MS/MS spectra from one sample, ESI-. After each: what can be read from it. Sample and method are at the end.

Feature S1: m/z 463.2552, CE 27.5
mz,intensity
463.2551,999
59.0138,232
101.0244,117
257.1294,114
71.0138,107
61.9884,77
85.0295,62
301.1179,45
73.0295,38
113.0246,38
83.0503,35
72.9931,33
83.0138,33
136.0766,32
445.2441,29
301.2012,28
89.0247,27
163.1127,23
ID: The ion is C22H39O10-.
Peaks:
- 463.2551: C22H39O10- (precursor)
- 445.2441: C22H37O9- (loss of H2O)
- 163.1127: C11H15O-
- 113.0246: C5H5O3-
- 101.0244: C4H5O3-
- 89.0247: C3H5O3-
- 85.0295: C4H5O2-
- 83.0503: C5H7O-
- 83.0138: C4H3O2-
- 73.0295: C3H5O2-
- 72.9931: C2HO3-
- 71.0138: C3H3O2-
- 59.0138: C2H3O2-

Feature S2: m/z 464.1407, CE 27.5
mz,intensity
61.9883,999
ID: Level 4: C18H26NO13-.

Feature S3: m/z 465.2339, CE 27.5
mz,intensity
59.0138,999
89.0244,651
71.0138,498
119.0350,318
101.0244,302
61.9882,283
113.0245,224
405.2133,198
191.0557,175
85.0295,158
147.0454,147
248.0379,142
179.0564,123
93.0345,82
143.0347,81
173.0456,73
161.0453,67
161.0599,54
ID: The ion is C21H37O11-.
Peaks:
- 405.2133: C19H33O9- (loss of C2H4O2)
- 191.0557: C7H11O6-
- 179.0564: C6H11O6-
- 173.0456: C7H9O5-
- 161.0453: C6H9O5-
- 147.0454: C9H7O2-
- 143.0347: C6H7O4-
- 119.0350: C4H7O4-
- 113.0245: C5H5O3-
- 101.0244: C4H5O3-
- 93.0345: C6H5O-
- 89.0244: C3H5O3-
- 85.0295: C4H5O2-
- 71.0138: C3H3O2-
- 59.0138: C2H3O2-

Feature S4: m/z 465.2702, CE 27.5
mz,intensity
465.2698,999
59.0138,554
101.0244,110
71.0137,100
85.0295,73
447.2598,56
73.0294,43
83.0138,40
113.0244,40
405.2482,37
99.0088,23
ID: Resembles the [M+CH3COO]- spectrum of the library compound (CC(O)C=CC1C(C)C(OC2OC(CO)C(O)C(O)C2O)C(O)CC1(C)C, m/z 449.2392); the precursor differs by +CH4. (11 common, 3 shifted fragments) Likely C20H38O8, observed as [M+CH3COO]-. The scaffold is a hypothesis.
Peaks:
- 465.2698: C22H41O10- (precursor)
- 113.0244: C5H5O3-
- 101.0244: C4H5O3-
- 99.0088: C4H3O3-
- 85.0295: C4H5O2-
- 83.0138: C4H3O2-
- 73.0294: C3H5O2-
- 71.0137: C3H3O2-
- 59.0138: C2H3O2-

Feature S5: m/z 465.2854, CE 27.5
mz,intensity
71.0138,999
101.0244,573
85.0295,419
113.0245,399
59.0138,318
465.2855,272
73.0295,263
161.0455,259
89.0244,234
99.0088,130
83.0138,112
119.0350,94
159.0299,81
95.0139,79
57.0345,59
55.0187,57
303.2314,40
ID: Likely formula C26H42O7 ([M-H]-, ion C26H41O7-).
Peaks:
- 465.2855: C26H41O7- (precursor)
- 161.0455: C6H9O5-
- 159.0299: C6H7O5-
- 119.0350: C4H7O4-
- 113.0245: C5H5O3-
- 101.0244: C4H5O3-
- 99.0088: C4H3O3-
- 95.0139: C5H3O2-
- 89.0244: C3H5O3-
- 85.0295: C4H5O2-
- 83.0138: C4H3O2-
- 73.0295: C3H5O2-
- 71.0138: C3H3O2-
- 59.0138: C2H3O2-
- 57.0345: C3H5O-
- 55.0187: C3H3O-

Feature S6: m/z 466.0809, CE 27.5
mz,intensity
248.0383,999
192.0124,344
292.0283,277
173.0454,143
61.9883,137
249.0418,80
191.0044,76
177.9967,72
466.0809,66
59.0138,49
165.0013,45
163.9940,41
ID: No annotation.

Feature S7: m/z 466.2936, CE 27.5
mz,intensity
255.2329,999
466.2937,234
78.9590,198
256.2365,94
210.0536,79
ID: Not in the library, but it fragments like LPE 16:0 offset by +14.0157 = +CH2. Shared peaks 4, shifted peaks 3. That gives C22H46NO7P ([M-H]-). Most simply one more CH2 (methylated form or homolog), position undetermined.
Peaks:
- 466.2937: C22H45NO7P- (precursor)
- 255.2329: C16H31O2-
- 210.0536: C6H13NO5P-
- 78.9590: O3P-

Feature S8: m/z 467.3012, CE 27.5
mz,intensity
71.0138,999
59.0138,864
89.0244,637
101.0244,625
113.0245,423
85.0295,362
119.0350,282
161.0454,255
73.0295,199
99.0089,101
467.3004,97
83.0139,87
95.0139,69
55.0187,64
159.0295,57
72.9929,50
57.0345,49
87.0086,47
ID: Likely formula C26H44O7 ([M-H]-, ion C26H43O7-). Likely class: Prenol lipids.
Possible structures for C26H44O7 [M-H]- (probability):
- CC1(C)CC(OC2OC(CO)C(O)C(O)C2O)CC2(C)C1CCC13CC(CCC12)C(C)(O)C3 0.10
- none of these 0.90
Peaks:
- 467.3004: C26H43O7- (precursor)
- 161.0454: C6H9O5-
- 159.0295: C6H7O5-
- 119.0350: C4H7O4-
- 113.0245: C5H5O3-
- 101.0244: C4H5O3-
- 99.0089: C4H3O3-
- 95.0139: C5H3O2-
- 89.0244: C3H5O3-
- 87.0086: C3H3O3-
- 85.0295: C4H5O2-
- 83.0139: C4H3O2-
- 73.0295: C3H5O2-
- 72.9929: C2HO3-
- 71.0138: C3H3O2-
- 59.0138: C2H3O2-
- 57.0345: C3H5O-
- 55.0187: C3H3O-

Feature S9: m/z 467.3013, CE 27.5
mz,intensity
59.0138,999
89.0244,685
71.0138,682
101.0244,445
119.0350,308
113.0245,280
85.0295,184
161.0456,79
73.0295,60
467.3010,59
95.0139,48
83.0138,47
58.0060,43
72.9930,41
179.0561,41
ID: Likely formula C26H44O7 ([M-H]-, ion C26H43O7-). Likely class: Prenol lipids.
Possible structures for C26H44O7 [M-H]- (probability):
- CC1(C)CC(OC2OC(CO)C(O)C(O)C2O)CC2(C)C1CCC13CC(CCC12)C(C)(O)C3 0.10
- none of these 0.90
Peaks:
- 467.3010: C26H43O7- (precursor)
- 179.0561: C6H11O6-
- 161.0456: C6H9O5-
- 119.0350: C4H7O4-
- 113.0245: C5H5O3-
- 101.0244: C4H5O3-
- 95.0139: C5H3O2-
- 89.0244: C3H5O3-
- 85.0295: C4H5O2-
- 83.0138: C4H3O2-
- 73.0295: C3H5O2-
- 72.9930: C2HO3-
- 71.0138: C3H3O2-
- 59.0138: C2H3O2-

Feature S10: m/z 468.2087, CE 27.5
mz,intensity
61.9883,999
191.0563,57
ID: No annotation.

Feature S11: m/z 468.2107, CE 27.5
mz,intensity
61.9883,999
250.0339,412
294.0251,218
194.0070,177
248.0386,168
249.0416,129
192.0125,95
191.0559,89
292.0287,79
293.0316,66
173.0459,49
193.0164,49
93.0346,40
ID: No annotation.

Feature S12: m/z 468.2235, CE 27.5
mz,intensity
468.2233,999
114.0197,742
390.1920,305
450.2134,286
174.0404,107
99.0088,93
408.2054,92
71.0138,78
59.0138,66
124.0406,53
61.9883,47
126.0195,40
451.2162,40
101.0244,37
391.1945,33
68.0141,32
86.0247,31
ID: The ion is C23H34NO9-.
Peaks:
- 468.2233: C23H34NO9- (precursor)
- 450.2134: C23H32NO8- (loss of H2O)
- 408.2054: C21H30NO7- (loss of C2H4O2)
- 390.1920: C21H28NO6- (loss of C2H6O3)
- 174.0404: C6H8NO5-
- 126.0195: C5H4NO3-
- 124.0406: C6H6NO2-
- 114.0197: C4H4NO3-
- 101.0244: C4H5O3-
- 99.0088: C4H3O3-
- 86.0247: C3H4NO2-
- 71.0138: C3H3O2-
- 68.0141: C3H2NO-
- 59.0138: C2H3O2-

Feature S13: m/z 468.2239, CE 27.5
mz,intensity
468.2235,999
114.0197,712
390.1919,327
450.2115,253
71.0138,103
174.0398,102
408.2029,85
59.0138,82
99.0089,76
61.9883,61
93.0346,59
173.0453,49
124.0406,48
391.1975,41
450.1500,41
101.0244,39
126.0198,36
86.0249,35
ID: The ion is C23H34NO9-.
Peaks:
- 468.2235: C23H34NO9- (precursor)
- 408.2029: C21H30NO7- (loss of C2H4O2)
- 390.1919: C18H30O9-•
- 173.0453: C7H9O5-
- 126.0198: C5H4NO3-
- 124.0406: C6H6NO2-
- 114.0197: C4H4NO3-
- 101.0244: C4H5O3-
- 99.0089: C4H3O3-
- 93.0346: C6H5O-
- 86.0249: C3H4NO2-
- 71.0138: C3H3O2-
- 59.0138: C2H3O2-

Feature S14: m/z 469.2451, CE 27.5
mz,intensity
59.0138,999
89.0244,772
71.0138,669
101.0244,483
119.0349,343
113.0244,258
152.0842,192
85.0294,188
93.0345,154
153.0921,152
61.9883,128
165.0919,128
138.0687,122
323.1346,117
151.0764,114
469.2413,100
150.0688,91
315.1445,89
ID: Precursor ion composition C24H37O9-; no structure assigned.
Peaks:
- 469.2413: C24H37O9- (precursor)
- 323.1346: C13H23O9-
- 165.0919: C10H13O2-
- 153.0921: C9H13O2-
- 152.0842: C9H12O2-•
- 151.0764: C9H11O2-
- 138.0687: C8H10O2-•
- 119.0349: C4H7O4-
- 113.0244: C5H5O3-
- 101.0244: C4H5O3-
- 93.0345: C6H5O-
- 89.0244: C3H5O3-
- 85.0294: C4H5O2-
- 71.0138: C3H3O2-
- 59.0138: C2H3O2-

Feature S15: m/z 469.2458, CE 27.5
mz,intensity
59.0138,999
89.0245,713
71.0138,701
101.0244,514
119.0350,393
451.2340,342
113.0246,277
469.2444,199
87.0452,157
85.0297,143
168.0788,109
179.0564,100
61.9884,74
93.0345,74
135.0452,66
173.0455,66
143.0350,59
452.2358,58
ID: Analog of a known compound (CC(C)=CCc1cc(OC2OC(CO)C(O)C(O)C2O)cc(CC=C(C)C)c1C(O)C(=O)O); mass difference +4.0313, +H4. (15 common, 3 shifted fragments) Ion C24H37O9-, neutral C24H38O9. The formula is firmer than the structure. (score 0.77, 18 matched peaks).
Peaks:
- 469.2444: C24H37O9- (precursor)
- 179.0564: C6H11O6-
- 143.0350: C6H7O4-
- 119.0350: C4H7O4-
- 113.0246: C5H5O3-
- 101.0244: C4H5O3-
- 89.0245: C3H5O3-
- 87.0452: C4H7O2-
- 85.0297: C4H5O2-
- 71.0138: C3H3O2-
- 59.0138: C2H3O2-

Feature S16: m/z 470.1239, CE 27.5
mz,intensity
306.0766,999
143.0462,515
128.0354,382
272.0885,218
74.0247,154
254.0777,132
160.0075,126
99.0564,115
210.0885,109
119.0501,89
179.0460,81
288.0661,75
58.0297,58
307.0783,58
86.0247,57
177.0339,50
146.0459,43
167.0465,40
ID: Likely formula C19H25N3O9S ([M-H]-, ion C19H24N3O9S-). Likely class: Carboxylic acids and derivatives.
Peaks:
- 306.0766: C10H16N3O6S-
- 288.0661: C10H14N3O5S-
- 272.0885: C16H16O2S-•
- 254.0777: C16H14OS-•
- 210.0885: C9H12N3O3-
- 179.0460: C8H7N2O3-
- 177.0339: C5H9N2O3S-
- 167.0465: C7H7N2O3-
- 160.0075: C5H6NO3S-
- 146.0459: C5H8NO4-
- 143.0462: C5H7N2O3-
- 128.0354: C5H6NO3-
- 119.0501: C8H7O-
- 99.0564: C4H7N2O-
- 86.0247: C3H4NO2-
- 74.0247: C2H4NO2-
- 58.0297: C2H4NO-

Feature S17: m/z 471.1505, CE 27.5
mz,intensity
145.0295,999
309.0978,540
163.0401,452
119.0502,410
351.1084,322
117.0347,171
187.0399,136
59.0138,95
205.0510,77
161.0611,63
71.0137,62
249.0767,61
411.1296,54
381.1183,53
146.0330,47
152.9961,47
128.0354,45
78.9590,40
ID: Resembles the [M-H]- spectrum of Glucopyranoside, beta-L-fructofuranosyl 6-O-[(2E)-3-(4-hydroxyphenyl)-1-oxo-2-propen-1-yl]- (O=C(C=Cc1ccc(O)cc1)OCC1OC(OC2(CO)OC(CO)C(O)C2O)C(O)C(O)C1O, m/z 487.1457); the precursor differs by -O. (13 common, 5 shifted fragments) Formula C21H28O12, [M-H]-. The formula is firmer than the structure. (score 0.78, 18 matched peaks).
Peaks:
- 309.0978: C15H17O7-
- 249.0767: C13H13O5-
- 205.0510: C11H9O4-
- 163.0401: C9H7O3-
- 161.0611: C10H9O2-
- 145.0295: C9H5O2-
- 119.0502: C8H7O-
- 117.0347: C8H5O-
- 71.0137: C3H3O2-
- 59.0138: C2H3O2-

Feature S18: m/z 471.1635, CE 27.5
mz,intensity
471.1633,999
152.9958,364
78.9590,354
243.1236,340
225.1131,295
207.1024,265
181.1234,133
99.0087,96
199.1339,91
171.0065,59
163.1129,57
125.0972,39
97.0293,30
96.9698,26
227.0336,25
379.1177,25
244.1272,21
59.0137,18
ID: Likely formula C18H33O12P ([M-H]-, ion C18H32O12P-). Likely class: Glycerophospholipids.
Peaks:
- 471.1633: C18H32O12P- (precursor)
- 379.1177: C15H24O9P- (loss of C3H8O3)
- 243.1236: C12H19O5-
- 227.0336: C6H12O7P-
- 225.1131: C12H17O4-
- 207.1024: C12H15O3-
- 199.1339: C11H19O3-
- 181.1234: C11H17O2-
- 171.0065: C3H8O6P-
- 163.1129: C11H15O-
- 152.9958: C3H6O5P-
- 125.0972: C8H13O-
- 99.0087: C4H3O3-
- 97.0293: C5H5O2-
- 96.9698: H2O4P-
- 78.9590: O3P-
- 59.0137: C2H3O2-

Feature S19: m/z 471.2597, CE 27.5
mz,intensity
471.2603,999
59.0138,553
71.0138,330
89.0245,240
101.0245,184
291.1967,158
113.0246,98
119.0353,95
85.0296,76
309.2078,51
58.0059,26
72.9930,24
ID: Likely formula C24H40O9 ([M-H]-, ion C24H39O9-). Likely class: Fatty Acyls.
Peaks:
- 471.2603: C24H39O9- (precursor)
- 309.2078: C18H29O4-
- 291.1967: C18H27O3-
- 119.0353: C4H7O4-
- 113.0246: C5H5O3-
- 101.0245: C4H5O3-
- 89.0245: C3H5O3-
- 85.0296: C4H5O2-
- 72.9930: C2HO3-
- 71.0138: C3H3O2-
- 59.0138: C2H3O2-

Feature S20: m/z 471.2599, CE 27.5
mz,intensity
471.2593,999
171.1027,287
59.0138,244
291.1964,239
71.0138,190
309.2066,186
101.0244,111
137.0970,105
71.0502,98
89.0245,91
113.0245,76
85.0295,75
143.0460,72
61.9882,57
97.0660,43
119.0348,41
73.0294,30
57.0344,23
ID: The ion is C24H39O9-.
Peaks:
- 471.2593: C24H39O9- (precursor)
- 291.1964: C18H27O3-
- 171.1027: C9H15O3-
- 137.0970: C9H13O-
- 119.0348: C4H7O4-
- 113.0245: C5H5O3-
- 101.0244: C4H5O3-
- 97.0660: C6H9O-
- 89.0245: C3H5O3-
- 85.0295: C4H5O2-
- 73.0294: C3H5O2-
- 71.0502: C4H7O-
- 71.0138: C3H3O2-
- 59.0138: C2H3O2-
- 57.0344: C3H5O-

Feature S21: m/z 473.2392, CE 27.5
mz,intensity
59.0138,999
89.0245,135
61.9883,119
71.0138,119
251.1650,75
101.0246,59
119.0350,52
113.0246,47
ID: The ion is C23H37O10-. Likely class: Prenol lipids.
Peaks:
- 119.0350: C4H7O4-
- 113.0246: C5H5O3-
- 101.0246: C4H5O3-
- 89.0245: C3H5O3-
- 71.0138: C3H3O2-
- 59.0138: C2H3O2-

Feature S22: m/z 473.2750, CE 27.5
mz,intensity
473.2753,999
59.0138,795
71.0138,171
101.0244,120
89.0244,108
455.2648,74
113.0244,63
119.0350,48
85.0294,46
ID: Likely formula C24H42O9 ([M-H]-, ion C24H41O9-). Likely class: Fatty Acyls.
Peaks:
- 473.2753: C24H41O9- (precursor)
- 455.2648: C24H39O8- (loss of H2O)
- 119.0350: C4H7O4-
- 113.0244: C5H5O3-
- 101.0244: C4H5O3-
- 89.0244: C3H5O3-
- 85.0294: C4H5O2-
- 71.0138: C3H3O2-
- 59.0138: C2H3O2-

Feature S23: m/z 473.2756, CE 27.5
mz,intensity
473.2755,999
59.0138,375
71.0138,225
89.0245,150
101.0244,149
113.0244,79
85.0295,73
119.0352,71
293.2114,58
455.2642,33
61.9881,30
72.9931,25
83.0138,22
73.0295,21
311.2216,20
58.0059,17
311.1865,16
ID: Likely formula C24H42O9 ([M-H]-, ion C24H41O9-). Likely class: Fatty Acyls.
Peaks:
- 473.2755: C24H41O9- (precursor)
- 311.1865: C17H27O5-
- 119.0352: C4H7O4-
- 113.0244: C5H5O3-
- 101.0244: C4H5O3-
- 89.0245: C3H5O3-
- 85.0295: C4H5O2-
- 83.0138: C4H3O2-
- 73.0295: C3H5O2-
- 72.9931: C2HO3-
- 71.0138: C3H3O2-
- 59.0138: C2H3O2-

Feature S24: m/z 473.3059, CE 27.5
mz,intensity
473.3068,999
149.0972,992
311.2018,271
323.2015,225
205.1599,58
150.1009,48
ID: The ion is C32H41O3-. Likely class: Benzene and substituted derivatives.
Peaks:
- 473.3068: C32H41O3- (precursor)
- 323.2015: C22H27O2-
- 311.2018: C21H27O2-
- 205.1599: C14H21O-
- 149.0972: C10H13O-

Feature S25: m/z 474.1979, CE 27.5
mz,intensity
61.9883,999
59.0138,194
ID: Formula only (level 4): ion C21H32NO11-; adduct uncertain.
Peaks:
- 59.0138: C2H3O2-

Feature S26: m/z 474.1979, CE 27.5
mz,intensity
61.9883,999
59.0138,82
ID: The ion is best explained as C21H32NO11-.
Peaks:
- 59.0138: C2H3O2-

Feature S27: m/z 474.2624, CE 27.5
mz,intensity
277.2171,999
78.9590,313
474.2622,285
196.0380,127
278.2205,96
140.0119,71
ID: [M-H]- of LPE 18:3, C23H42NO7P (rule-based lipid annotation).
Peaks:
- 474.2622: C23H41NO7P- (precursor)
- 196.0380: C5H11NO5P-
- 140.0119: C2H7NO4P-
- 78.9590: O3P-

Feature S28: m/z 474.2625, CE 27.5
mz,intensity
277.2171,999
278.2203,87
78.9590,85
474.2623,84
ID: Lipid: LPE 18:3 (C23H42NO7P, [M-H]-). Double-bond position and branching are not determined.
Peaks:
- 474.2623: C23H41NO7P- (precursor)
- 78.9590: O3P-

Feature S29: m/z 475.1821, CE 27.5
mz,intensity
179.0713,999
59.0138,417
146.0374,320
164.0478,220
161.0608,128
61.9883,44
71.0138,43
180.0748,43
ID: The ion is C21H31O12-.
Possible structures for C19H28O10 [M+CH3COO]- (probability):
- COc1cc(C=CCO)ccc1OC(CO)COC1OC(CO)C(O)C(O)C1O 0.24
- COc1cc(C=CCOC(CO)COC2OC(CO)C(O)C(O)C2O)ccc1O 0.04
- none of these 0.72
Peaks:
- 179.0713: C10H11O3-
- 164.0478: C9H8O3-•
- 161.0608: C10H9O2-
- 146.0374: C9H6O2-•
- 71.0138: C3H3O2-
- 59.0138: C2H3O2-

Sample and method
Organism listed for the study: Lycium chinense
Instrument: Q Exactive
Project: Reference metabolome of Lycium chinense, several tissues, redundant spectra removed
